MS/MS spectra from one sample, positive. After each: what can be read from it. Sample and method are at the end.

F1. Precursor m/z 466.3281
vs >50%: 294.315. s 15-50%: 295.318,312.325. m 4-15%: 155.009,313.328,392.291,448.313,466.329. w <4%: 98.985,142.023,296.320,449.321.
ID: Likely formula C23H48NO6P ([M+H]+, ion C23H49NO6P+). It comes off at 574 s.
Candidates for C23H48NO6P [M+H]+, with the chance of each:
  CCCCCCCCC=CCCCCCCCCNCCOP(=O)(O)OCC(O)CO (in silico), p=0.09
  none of these, p=0.91
Peak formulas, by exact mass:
  m/z 466.329 C23H49NO6P+ precursor
  m/z 448.313 C23H47NO5P+
  m/z 392.291 C20H43NO4P+
  m/z 312.325 C20H42NO+
  m/z 294.315 C20H40N+
  m/z 155.009 C3H8O5P+

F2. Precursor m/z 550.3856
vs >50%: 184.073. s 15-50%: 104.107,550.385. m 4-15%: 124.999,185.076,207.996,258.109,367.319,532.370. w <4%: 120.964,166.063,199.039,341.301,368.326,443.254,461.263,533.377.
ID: Fragments are those of a lysophosphatidylcholine. Mass fits LPC 20:1, C28H56NO7P, as [M+H]+. The chain is known only by its carbons and double bonds. It comes off at 575 s.
Peak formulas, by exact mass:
  m/z 550.385 C28H57NO7P+ precursor
  m/z 532.370 C28H55NO6P+
  m/z 367.319 C23H43O3+
  m/z 258.109 C8H21NO6P+
  m/z 184.073 C5H15NO4P+
  m/z 124.999 C2H6O4P+
  m/z 104.107 C5H14NO+

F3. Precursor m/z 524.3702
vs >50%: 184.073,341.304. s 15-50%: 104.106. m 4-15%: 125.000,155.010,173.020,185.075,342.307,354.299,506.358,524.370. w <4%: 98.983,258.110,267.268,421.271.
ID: lysophosphatidylcholine; LPC 18:0; C26H54NO7P; [M+H]+. It comes off at 578 s.
Peak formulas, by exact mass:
  m/z 524.370 C26H55NO7P+ precursor
  m/z 506.358 C26H53NO6P+
  m/z 354.299 C21H40NO3+
  m/z 341.304 C21H41O3+
  m/z 184.073 C5H15NO4P+
  m/z 173.020 C3H10O6P+
  m/z 155.010 C3H8O5P+
  m/z 125.000 C2H6O4P+
  m/z 104.106 C5H14NO+

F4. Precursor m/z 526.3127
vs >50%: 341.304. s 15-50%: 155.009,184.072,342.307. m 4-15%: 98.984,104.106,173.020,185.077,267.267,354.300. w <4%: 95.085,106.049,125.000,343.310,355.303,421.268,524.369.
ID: [M+H]+ of LPS 18:0, C24H48NO9P. It comes off at 583 s.
Peak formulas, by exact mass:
  m/z 354.300 C21H40NO3+
  m/z 341.304 C21H41O3+
  m/z 267.267 C18H35O+
  m/z 184.072 C5H15NO4P+
  m/z 173.020 C3H10O6P+
  m/z 155.009 C3H8O5P+
  m/z 104.106 C5H14NO+
  m/z 98.984 H4O4P+

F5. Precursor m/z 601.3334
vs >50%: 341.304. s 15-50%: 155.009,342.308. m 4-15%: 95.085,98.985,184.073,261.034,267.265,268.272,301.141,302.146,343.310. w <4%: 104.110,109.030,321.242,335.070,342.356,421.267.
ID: [M+H]+ of LPI 18:0, C27H53O12P. It comes off at 585 s.
Peak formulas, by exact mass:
  m/z 341.304 C21H41O3+
  m/z 267.265 C18H35O+
  m/z 155.009 C3H8O5P+
  m/z 98.985 H4O4P+
  m/z 95.085 C7H11+

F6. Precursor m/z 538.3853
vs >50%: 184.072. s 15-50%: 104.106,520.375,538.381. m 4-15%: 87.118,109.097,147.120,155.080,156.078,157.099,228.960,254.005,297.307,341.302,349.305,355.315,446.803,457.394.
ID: Level 3: LPC 19:0 | C27H56NO7P | [M+H]+. It comes off at 589 s.
Peak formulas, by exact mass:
  m/z 538.381 C27H57NO7P+ precursor
  m/z 520.375 C27H55NO6P+
  m/z 341.302 C21H41O3+
  m/z 184.072 C5H15NO4P+
  m/z 156.078 C4H15NO3P+
  m/z 104.106 C5H14NO+

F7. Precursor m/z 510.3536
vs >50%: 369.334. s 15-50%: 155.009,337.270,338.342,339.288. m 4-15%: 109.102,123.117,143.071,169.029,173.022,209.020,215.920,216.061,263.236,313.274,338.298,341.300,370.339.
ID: Level 3: LPE 20:0 | C25H52NO7P | [M+H]+. It comes off at 604 s.
Peak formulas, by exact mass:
  m/z 369.334 C23H45O3+
  m/z 339.288 C21H39O3+
  m/z 338.342 C22H44NO+
  m/z 313.274 C19H37O3+
  m/z 263.236 C18H31O+
  m/z 216.061 C5H15NO6P+
  m/z 209.020 C6H10O6P+
  m/z 155.009 C3H8O5P+
  m/z 143.071 C7H11O3+
  m/z 123.117 C9H15+
  m/z 109.102 C8H13+

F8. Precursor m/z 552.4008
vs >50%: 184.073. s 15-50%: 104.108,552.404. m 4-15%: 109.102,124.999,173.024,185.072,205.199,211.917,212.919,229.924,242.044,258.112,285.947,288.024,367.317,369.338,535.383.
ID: LPC 20:0, C28H58NO7P, [M+H]+; lysophosphatidylcholine by its class-specific fragments. It comes off at 611 s.
Peak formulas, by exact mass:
  m/z 552.404 C28H59NO7P+ precursor
  m/z 369.338 C23H45O3+
  m/z 367.317 C23H43O3+
  m/z 184.073 C5H15NO4P+
  m/z 124.999 C2H6O4P+
  m/z 109.102 C8H13+
  m/z 104.108 C5H14NO+

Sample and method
Organism or sample type: Homo sapiens
Instrument: maXis
Material: gastrointestinal mucosal biopsy or stool
Method: aqueous extract, maXis
Title: Human dataset
